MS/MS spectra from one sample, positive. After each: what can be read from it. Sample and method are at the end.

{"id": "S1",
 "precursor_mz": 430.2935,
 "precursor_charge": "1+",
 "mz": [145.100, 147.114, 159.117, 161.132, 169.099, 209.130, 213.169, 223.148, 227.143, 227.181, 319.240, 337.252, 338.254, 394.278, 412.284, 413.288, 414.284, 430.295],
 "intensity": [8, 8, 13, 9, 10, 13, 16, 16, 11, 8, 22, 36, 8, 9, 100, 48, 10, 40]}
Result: The ion is C26H40NO4+. Confidence 0.90. Elutes at 182 s.
Annotated peaks: 145.100 = C11H13+; 159.117 = C12H15+; 161.132 = C12H17+; 209.130 = C16H17+; 223.148 = C17H19+; 227.143 = C16H19O+; 227.181 = C17H23+; 319.240 = C24H31+ (C2H9NO4 lost); 337.252 = C24H33O+ (C2H7NO3 lost); 394.278 = C26H36NO2+ (2 H2O lost); 412.284 = C26H38NO3+ (H2O lost); 430.295 = C26H40NO4+ (precursor)

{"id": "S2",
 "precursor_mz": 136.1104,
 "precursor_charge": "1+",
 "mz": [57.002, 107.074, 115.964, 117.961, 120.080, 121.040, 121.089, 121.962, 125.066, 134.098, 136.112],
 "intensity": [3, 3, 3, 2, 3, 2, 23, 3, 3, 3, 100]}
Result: The ion is C9H14N+. Confidence 0.92. Elutes at 550 s.
Annotated peaks: 120.080 = C8H10N+ (CH4 lost); 136.112 = C9H14N+ (precursor)

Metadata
Sample origin: Cyanobacteria
Instrument: maXis
Preparation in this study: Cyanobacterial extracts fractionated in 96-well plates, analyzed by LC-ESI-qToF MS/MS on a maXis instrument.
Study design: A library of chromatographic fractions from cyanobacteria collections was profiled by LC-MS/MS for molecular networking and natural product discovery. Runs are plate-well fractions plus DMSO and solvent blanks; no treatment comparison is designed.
Run details: method: LC-ESI-qToF MS/MS, maXis
Project: Cyanobacteria
Accession: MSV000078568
